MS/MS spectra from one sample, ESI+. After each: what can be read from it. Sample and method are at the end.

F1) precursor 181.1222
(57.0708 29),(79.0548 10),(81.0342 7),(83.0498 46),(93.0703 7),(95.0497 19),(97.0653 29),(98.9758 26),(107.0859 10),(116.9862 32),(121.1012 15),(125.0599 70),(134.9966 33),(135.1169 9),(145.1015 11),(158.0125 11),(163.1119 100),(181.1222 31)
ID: Ion C11H17O2+, likely [M+H]+ of C11H16O2; structure open. Estimated probability 0.96. Energy setting: 27.5.
Assigned peaks: 57.0708 C4H9+; 79.0548 C6H7+; 81.0342 C5H5O+; 83.0498 C5H7O+; 93.0703 C7H9+; 95.0497 C6H7O+; 97.0653 C6H9O+; 107.0859 C8H11+; 121.1012 C9H13+; 125.0599 C7H9O2+; 135.1169 C10H15+; 145.1015 C11H13+; 163.1119 C11H15O+; 181.1222 C11H17O2+ precursor

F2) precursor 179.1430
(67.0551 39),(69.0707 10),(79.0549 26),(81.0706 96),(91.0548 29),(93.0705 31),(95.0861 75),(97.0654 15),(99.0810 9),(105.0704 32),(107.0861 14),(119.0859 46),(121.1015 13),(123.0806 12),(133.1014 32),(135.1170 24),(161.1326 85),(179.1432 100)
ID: The ion is C12H19O+. Estimated probability 1.00. Energy setting: 27.5.
Assigned peaks: 67.0551 C5H7+; 69.0707 C5H9+; 79.0549 C6H7+; 81.0706 C6H9+; 91.0548 C7H7+; 93.0705 C7H9+; 95.0861 C7H11+; 97.0654 C6H9O+; 99.0810 C6H11O+; 105.0704 C8H9+; 107.0861 C8H11+; 119.0859 C9H11+; 121.1015 C9H13+; 123.0806 C8H11O+; 133.1014 C10H13+; 135.1170 C10H15+; 161.1326 C12H17+; 179.1432 C12H19O+ precursor
Chance of each structure for C12H18O [M+H]+: 2-(cyclohexen-1-yl)cyclohexan-1-one, O=C1CCCCC1C1=CCCCC1 0.11; none of these 0.89

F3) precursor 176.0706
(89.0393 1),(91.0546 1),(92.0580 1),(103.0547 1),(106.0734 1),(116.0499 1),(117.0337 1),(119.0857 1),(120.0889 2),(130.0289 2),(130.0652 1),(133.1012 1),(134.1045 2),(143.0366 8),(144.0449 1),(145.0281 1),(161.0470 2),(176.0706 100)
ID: Ion C10H10NO2+, likely [M+H]+ of C10H9NO2; structure open. Estimated probability 0.77. Energy setting: 27.5.
Assigned peaks: 89.0393 C7H5+; 91.0546 C7H7+; 103.0547 C8H7+; 116.0499 C8H6N+; 117.0337 C8H5O+; 130.0652 C9H8N+; 143.0366 C9H5NO+•; 144.0449 C9H6NO+; 145.0281 C9H5O2+; 161.0470 C9H7NO2+•; 176.0706 C10H10NO2+ precursor
Chance of each structure for C10H9NO2 [M+H]+: 3-(2-hydroxy-5-methoxyphenyl)prop-2-enenitrile, COc1ccc(O)c(C=CC#N)c1 0.14; 3-(4-hydroxy-2-methoxyphenyl)prop-2-enenitrile, COc1cc(O)ccc1C=CC#N 0.13; 3-(2-hydroxy-4-methoxyphenyl)prop-2-enenitrile, COc1ccc(C=CC#N)c(O)c1 0.07; 3-(4-hydroxy-3-methoxyphenyl)prop-2-enenitrile, COc1cc(C=CC#N)ccc1O 0.06; none of these 0.60

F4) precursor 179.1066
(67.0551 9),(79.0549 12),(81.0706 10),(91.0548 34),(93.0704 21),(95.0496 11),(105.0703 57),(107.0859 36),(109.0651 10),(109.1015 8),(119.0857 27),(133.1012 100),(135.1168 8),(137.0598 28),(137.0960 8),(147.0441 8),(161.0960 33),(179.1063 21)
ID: Ion C11H15O2+, likely [M+H]+ of C11H14O2; structure open. Estimated probability 0.76. Energy setting: 27.5.
Assigned peaks: 67.0551 C5H7+; 79.0549 C6H7+; 81.0706 C6H9+; 91.0548 C7H7+; 93.0704 C7H9+; 95.0496 C6H7O+; 105.0703 C8H9+; 107.0859 C8H11+; 109.0651 C7H9O+; 109.1015 C8H13+; 119.0857 C9H11+; 133.1012 C10H13+; 135.1168 C10H15+; 137.0598 C8H9O2+; 137.0960 C9H13O+; 161.0960 C11H13O+; 179.1063 C11H15O2+ precursor
Chance of each structure: Loliolide, CC1(C)CC(O)CC2(C)OC(=O)C=C12 as [M+H-H2O]+ 0.19; 4a,7-dimethyl-6,8a-dihydro-5H-chromen-2-one, CC1=CC2OC(=O)C=CC2(C)CC1 as [M+H]+ 0.04; none of these 0.77

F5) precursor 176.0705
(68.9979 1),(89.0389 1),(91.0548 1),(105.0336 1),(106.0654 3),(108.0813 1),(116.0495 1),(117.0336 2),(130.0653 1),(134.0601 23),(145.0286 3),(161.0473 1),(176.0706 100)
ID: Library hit: 4-Hydroxy-1-methyl-2-quinolone; C10H9NO2; [M+H]+; Cn1c(=O)cc(O)c2ccccc21. Energy setting: 27.5.
Assigned peaks: 68.9979 C3HO2+; 91.0548 C7H7+; 106.0654 C7H8N+; 116.0495 C8H6N+; 130.0653 C9H8N+; 134.0601 C8H8NO+; 176.0706 C10H10NO2+ precursor

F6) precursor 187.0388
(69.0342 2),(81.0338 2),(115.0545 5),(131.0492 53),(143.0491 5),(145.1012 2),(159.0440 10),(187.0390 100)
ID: The ion is C11H7O3+. Estimated probability 0.99. Energy setting: 27.5.
Assigned peaks: 115.0545 C9H7+; 131.0492 C9H7O+; 143.0491 C10H7O+; 159.0440 C10H7O2+; 187.0390 C11H7O3+ precursor

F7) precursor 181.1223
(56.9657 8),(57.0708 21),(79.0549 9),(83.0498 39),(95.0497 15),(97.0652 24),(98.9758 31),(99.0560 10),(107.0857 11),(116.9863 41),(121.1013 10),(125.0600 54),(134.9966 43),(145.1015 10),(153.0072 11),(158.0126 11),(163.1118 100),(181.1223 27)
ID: Ion C11H17O2+, likely [M+H]+ of C11H16O2; structure open. Estimated probability 0.95. Energy setting: 27.5.
Assigned peaks: 57.0708 C4H9+; 79.0549 C6H7+; 83.0498 C5H7O+; 95.0497 C6H7O+; 97.0652 C6H9O+; 107.0857 C8H11+; 121.1013 C9H13+; 125.0600 C7H9O2+; 145.1015 C11H13+; 163.1118 C11H15O+; 181.1223 C11H17O2+ precursor

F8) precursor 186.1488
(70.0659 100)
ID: Ion C10H20NO2+, likely [M+H]+ of C10H19NO2; structure open. Estimated probability 0.96. Energy setting: 27.5.
Assigned peaks: 70.0659 C4H8N+

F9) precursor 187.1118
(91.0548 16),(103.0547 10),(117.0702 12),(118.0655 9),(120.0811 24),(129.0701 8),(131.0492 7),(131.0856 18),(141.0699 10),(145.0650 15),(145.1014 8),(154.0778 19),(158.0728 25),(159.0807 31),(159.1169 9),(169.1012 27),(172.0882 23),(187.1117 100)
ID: Precursor ion composition C13H15O+; no structure assigned. Energy setting: 27.5.
Assigned peaks: 91.0548 C7H7+; 103.0547 C8H7+; 117.0702 C9H9+; 129.0701 C10H9+; 131.0492 C9H7O+; 131.0856 C10H11+; 141.0699 C11H9+; 145.0650 C10H9O+; 145.1014 C11H13+; 154.0778 C12H10+•; 158.0728 C11H10O+•; 159.0807 C11H11O+; 159.1169 C12H15+; 169.1012 C13H13+; 172.0882 C12H12O+•; 187.1117 C13H15O+ precursor

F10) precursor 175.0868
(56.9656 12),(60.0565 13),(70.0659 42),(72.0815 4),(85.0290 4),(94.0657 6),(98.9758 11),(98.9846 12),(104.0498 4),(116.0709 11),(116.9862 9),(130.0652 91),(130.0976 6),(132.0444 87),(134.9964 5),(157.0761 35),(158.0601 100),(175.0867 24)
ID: The ion is C10H11N2O+. Estimated probability 0.99. Energy setting: 27.5.
Assigned peaks: 70.0659 C4H8N+; 94.0657 C6H8N+; 104.0498 C7H6N+; 130.0652 C9H8N+; 132.0444 C8H6NO+; 157.0761 C10H9N2+; 158.0601 C10H8NO+; 175.0867 C10H11N2O+ precursor

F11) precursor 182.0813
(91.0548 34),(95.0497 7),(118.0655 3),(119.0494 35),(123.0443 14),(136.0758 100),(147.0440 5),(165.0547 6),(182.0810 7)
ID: Putatively Tyrosine (C9H11NO3, [M+H]+): NC(Cc1ccc(O)cc1)C(=O)O The spectrum does not separate it from 3-Hydroxyphenylalanine (NC(Cc1cccc(O)c1)C(=O)O). Energy setting: 27.5.
Assigned peaks: 91.0548 C7H7+; 95.0497 C6H7O+; 118.0655 C8H8N+; 119.0494 C8H7O+; 123.0443 C7H7O2+; 136.0758 C8H10NO+; 147.0440 C9H7O2+; 165.0547 C9H9O3+; 182.0810 C9H12NO3+ precursor

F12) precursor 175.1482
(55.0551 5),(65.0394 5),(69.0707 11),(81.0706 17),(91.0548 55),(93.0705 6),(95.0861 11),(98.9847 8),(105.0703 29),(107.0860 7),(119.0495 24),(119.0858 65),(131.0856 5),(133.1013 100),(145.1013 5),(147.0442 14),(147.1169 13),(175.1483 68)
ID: The ion is C13H19+. Estimated probability 1.00. Energy setting: 27.5.
Assigned peaks: 55.0551 C4H7+; 65.0394 C5H5+; 69.0707 C5H9+; 81.0706 C6H9+; 91.0548 C7H7+; 93.0705 C7H9+; 95.0861 C7H11+; 105.0703 C8H9+; 107.0860 C8H11+; 119.0858 C9H11+; 131.0856 C10H11+; 133.1013 C10H13+; 145.1013 C11H13+; 147.1169 C11H15+; 175.1483 C13H19+ precursor
Chance of each structure for C13H20O [M+H-H2O]+: 2,5,5-trimethyl-1,3,6,7-tetrahydronaphthalen-2-ol, CC1(O)CC=C2C(=CCCC2(C)C)C1 0.12; CC1=CC2=CC(O)CC(C)(C)C2CC1 (in silico) 0.03; none of these 0.85

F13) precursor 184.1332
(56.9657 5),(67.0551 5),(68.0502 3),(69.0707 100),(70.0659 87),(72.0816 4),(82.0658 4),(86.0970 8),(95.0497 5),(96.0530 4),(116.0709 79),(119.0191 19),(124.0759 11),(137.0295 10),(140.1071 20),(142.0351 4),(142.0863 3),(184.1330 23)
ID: Ion C10H18NO2+, likely [M+H]+ of C10H17NO2; structure open. Class: Carboxylic acids and derivatives. Estimated probability 0.96. Energy setting: 27.5.
Assigned peaks: 67.0551 C5H7+; 69.0707 C5H9+; 70.0659 C4H8N+; 72.0816 C4H10N+; 86.0970 C5H12N+; 95.0497 C6H7O+; 116.0709 C5H10NO2+; 124.0759 C7H10NO+; 140.1071 C8H14NO+; 184.1330 C10H18NO2+ precursor
Chance of each structure for C10H17NO2 [M+H]+: 1-(3-methylbut-2-enyl)pyrrolidine-2-carboxylic acid, CC(C)=CCN1CCCC1C(=O)O 0.44; 3-methylbut-2-enyl (2S)-pyrrolidine-2-carboxylate, CC(C)=CCOC(=O)C1CCCN1 0.05; none of these 0.51

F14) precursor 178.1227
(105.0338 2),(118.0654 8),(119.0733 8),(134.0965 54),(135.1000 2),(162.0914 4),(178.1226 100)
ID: Ion C11H16NO+, likely [M+H]+ of C11H15NO; structure open. Estimated probability 0.93. Energy setting: 27.5.
Assigned peaks: 105.0338 C7H5O+; 118.0654 C8H8N+; 119.0733 C8H9N+•; 134.0965 C9H12N+; 162.0914 C10H12NO+; 178.1226 C11H16NO+ precursor

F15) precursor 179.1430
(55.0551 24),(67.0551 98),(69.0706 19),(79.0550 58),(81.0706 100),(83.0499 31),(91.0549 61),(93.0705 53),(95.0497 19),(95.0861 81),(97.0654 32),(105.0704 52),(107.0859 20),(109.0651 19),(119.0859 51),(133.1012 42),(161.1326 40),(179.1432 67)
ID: The ion is C12H19O+. Estimated probability 1.00. Energy setting: 27.5.
Assigned peaks: 55.0551 C4H7+; 67.0551 C5H7+; 69.0706 C5H9+; 79.0550 C6H7+; 81.0706 C6H9+; 83.0499 C5H7O+; 91.0549 C7H7+; 93.0705 C7H9+; 95.0497 C6H7O+; 95.0861 C7H11+; 97.0654 C6H9O+; 105.0704 C8H9+; 107.0859 C8H11+; 109.0651 C7H9O+; 119.0859 C9H11+; 133.1012 C10H13+; 161.1326 C12H17+; 179.1432 C12H19O+ precursor

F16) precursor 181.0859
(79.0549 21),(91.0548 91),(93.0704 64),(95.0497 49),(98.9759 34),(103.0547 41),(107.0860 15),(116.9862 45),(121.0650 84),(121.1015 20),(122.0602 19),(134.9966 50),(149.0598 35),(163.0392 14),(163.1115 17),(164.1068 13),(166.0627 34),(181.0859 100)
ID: The ion is C10H13O3+. Estimated probability 1.00. Energy setting: 27.5.
Assigned peaks: 79.0549 C6H7+; 91.0548 C7H7+; 93.0704 C7H9+; 95.0497 C6H7O+; 103.0547 C8H7+; 107.0860 C8H11+; 121.0650 C8H9O+; 149.0598 C9H9O2+; 166.0627 C9H10O3+•; 181.0859 C10H13O3+ precursor

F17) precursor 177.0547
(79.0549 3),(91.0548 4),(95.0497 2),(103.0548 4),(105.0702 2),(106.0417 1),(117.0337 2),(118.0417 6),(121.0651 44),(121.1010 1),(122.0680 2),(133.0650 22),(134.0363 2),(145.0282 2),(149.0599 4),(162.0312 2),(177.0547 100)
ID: Putatively herniarin (C10H8O3, [M+H]+): O(C)c1ccc2ccc(=O)oc2c1. Energy setting: 27.5.
Assigned peaks: 91.0548 C7H7+; 103.0548 C8H7+; 118.0417 C8H6O+•; 121.0651 C8H9O+; 133.0650 C9H9O+; 149.0599 C9H9O2+; 177.0547 C10H9O3+ precursor

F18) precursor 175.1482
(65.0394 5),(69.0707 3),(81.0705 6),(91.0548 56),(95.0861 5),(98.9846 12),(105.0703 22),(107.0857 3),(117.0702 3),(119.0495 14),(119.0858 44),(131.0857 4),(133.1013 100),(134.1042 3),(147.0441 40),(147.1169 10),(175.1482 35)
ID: The ion is C13H19+. Estimated probability 0.94. Energy setting: 27.5.
Assigned peaks: 65.0394 C5H5+; 81.0705 C6H9+; 91.0548 C7H7+; 95.0861 C7H11+; 105.0703 C8H9+; 119.0858 C9H11+; 133.1013 C10H13+; 147.1169 C11H15+; 175.1482 C13H19+ precursor
Chance of each structure for C13H20O [M+H-H2O]+: beta-ionone, CC(=O)C=CC1=C(C)CCCC1(C)C 0.33; 2,5,5-trimethyl-1,3,6,7-tetrahydronaphthalen-2-ol, CC1(O)CC=C2C(=CCCC2(C)C)C1 0.05; none of these 0.62

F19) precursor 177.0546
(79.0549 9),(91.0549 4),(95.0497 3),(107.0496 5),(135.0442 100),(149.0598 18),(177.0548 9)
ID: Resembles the [M+H-H2O]+ spectrum of 3-(2-hydroxyphenyl)propanoate (O=C(O)CCc1ccccc1O, m/z 149.0597); the precursor differs by +CO. That gives C10H9O3+. Energy setting: 27.5.
Assigned peaks: 79.0549 C6H7+; 91.0549 C7H7+; 95.0497 C6H7O+; 107.0496 C7H7O+; 135.0442 C8H7O2+; 149.0598 C9H9O2+; 177.0548 C10H9O3+ precursor

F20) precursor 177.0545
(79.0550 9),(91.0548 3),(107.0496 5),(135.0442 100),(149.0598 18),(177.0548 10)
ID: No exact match. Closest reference: 3-(2-hydroxyphenyl)propanoate, O=C(O)CCc1ccccc1O ([M+H-H2O]+ 149.0597), shifted by +27.9949 (+CO). Ion formula C10H9O3+. Energy setting: 27.5.
Assigned peaks: 79.0550 C6H7+; 91.0548 C7H7+; 107.0496 C7H7O+; 135.0442 C8H7O2+; 149.0598 C9H9O2+; 177.0548 C10H9O3+ precursor

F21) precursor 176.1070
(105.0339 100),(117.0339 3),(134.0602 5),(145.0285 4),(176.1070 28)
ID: The ion is C11H14NO+. Estimated probability 0.99. Energy setting: 27.5.
Assigned peaks: 105.0339 C7H5O+; 134.0602 C8H8NO+; 176.1070 C11H14NO+ precursor

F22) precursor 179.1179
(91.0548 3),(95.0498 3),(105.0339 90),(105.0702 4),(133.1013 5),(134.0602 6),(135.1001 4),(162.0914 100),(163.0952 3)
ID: The ion is C10H15N2O+. Estimated probability 1.00. Energy setting: 27.5.
Assigned peaks: 105.0339 C7H5O+; 105.0702 C8H9+; 134.0602 C8H8NO+; 162.0914 C10H12NO+

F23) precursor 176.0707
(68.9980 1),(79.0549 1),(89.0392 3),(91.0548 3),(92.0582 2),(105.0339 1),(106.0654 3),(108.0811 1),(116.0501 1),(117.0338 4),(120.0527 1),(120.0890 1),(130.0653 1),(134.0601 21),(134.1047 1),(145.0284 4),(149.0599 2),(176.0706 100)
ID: Tentative: 4-Hydroxy-1-methyl-2-quinolone (C10H9NO2, [M+H]+), Cn1c(=O)cc(O)c2ccccc21, or a close isomer. Energy setting: 27.5.
Assigned peaks: 68.9980 C3HO2+; 91.0548 C7H7+; 106.0654 C7H8N+; 116.0501 C8H6N+; 130.0653 C9H8N+; 134.0601 C8H8NO+; 176.0706 C10H10NO2+ precursor

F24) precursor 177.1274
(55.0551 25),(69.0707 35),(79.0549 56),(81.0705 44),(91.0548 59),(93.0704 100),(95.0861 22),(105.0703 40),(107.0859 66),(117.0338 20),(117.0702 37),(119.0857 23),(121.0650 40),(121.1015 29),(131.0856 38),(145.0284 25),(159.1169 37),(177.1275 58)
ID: The ion is C12H17O+. Estimated probability 1.00. Energy setting: 27.5.
Assigned peaks: 55.0551 C4H7+; 69.0707 C5H9+; 79.0549 C6H7+; 81.0705 C6H9+; 91.0548 C7H7+; 93.0704 C7H9+; 95.0861 C7H11+; 105.0703 C8H9+; 107.0859 C8H11+; 117.0702 C9H9+; 119.0857 C9H11+; 121.0650 C8H9O+; 121.1015 C9H13+; 131.0856 C10H11+; 159.1169 C12H15+; 177.1275 C12H17O+ precursor

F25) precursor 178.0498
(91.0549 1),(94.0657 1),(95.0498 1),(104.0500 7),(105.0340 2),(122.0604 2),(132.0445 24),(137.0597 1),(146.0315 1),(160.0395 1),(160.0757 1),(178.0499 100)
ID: Ion C9H8NO3+, likely [M+H]+ of C9H7NO3; structure open. Estimated probability 0.96. Energy setting: 27.5.
Assigned peaks: 94.0657 C6H8N+; 104.0500 C7H6N+; 105.0340 C7H5O+; 122.0604 C7H8NO+; 132.0445 C8H6NO+; 178.0499 C9H8NO3+ precursor

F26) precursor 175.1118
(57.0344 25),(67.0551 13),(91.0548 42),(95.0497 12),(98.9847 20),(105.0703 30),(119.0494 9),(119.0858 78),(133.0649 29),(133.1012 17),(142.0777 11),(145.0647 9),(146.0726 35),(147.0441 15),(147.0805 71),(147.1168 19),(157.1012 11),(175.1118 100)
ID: The ion is C12H15O+. Estimated probability 0.99. Energy setting: 27.5.
Assigned peaks: 57.0344 C3H5O+; 67.0551 C5H7+; 91.0548 C7H7+; 95.0497 C6H7O+; 105.0703 C8H9+; 119.0494 C8H7O+; 119.0858 C9H11+; 133.0649 C9H9O+; 133.1012 C10H13+; 142.0777 C11H10+•; 145.0647 C10H9O+; 146.0726 C10H10O+•; 147.0805 C10H11O+; 147.1168 C11H15+; 157.1012 C12H13+; 175.1118 C12H15O+ precursor

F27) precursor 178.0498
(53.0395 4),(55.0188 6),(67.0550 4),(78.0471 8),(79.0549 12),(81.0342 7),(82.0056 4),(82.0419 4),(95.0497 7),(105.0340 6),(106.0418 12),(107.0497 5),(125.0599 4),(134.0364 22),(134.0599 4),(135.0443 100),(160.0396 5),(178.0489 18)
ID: The ion is C9H8NO3+. Estimated probability 0.98. Energy setting: 27.5.
Assigned peaks: 53.0395 C4H5+; 55.0188 C3H3O+; 79.0549 C6H7+; 81.0342 C5H5O+; 95.0497 C6H7O+; 105.0340 C7H5O+; 106.0418 C7H6O+•; 107.0497 C7H7O+; 134.0364 C8H6O2+•; 134.0599 C8H8NO+; 135.0443 C8H7O2+; 160.0396 C9H6NO2+; 178.0489 C9H8NO3+ precursor

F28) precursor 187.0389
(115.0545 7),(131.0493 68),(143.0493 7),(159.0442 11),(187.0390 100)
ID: Ion C11H7O3+, likely [M+H]+ of C11H6O3; structure open. Estimated probability 0.95. Energy setting: 27.5.
Assigned peaks: 115.0545 C9H7+; 131.0493 C9H7O+; 143.0493 C10H7O+; 159.0442 C10H7O2+; 187.0390 C11H7O3+ precursor

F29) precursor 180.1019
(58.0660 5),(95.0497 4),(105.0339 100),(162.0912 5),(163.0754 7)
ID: The ion is C10H14NO2+. Estimated probability 1.00. Energy setting: 27.5.
Assigned peaks: 58.0660 C3H8N+; 95.0497 C6H7O+; 105.0339 C7H5O+; 162.0912 C10H12NO+; 163.0754 C10H11O2+

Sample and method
Organism listed for the study: Citrus trifoliata
MS platform: Q Exactive
Title: Reference metabolome of Citrus trifoliata, several tissues, redundant spectra removed
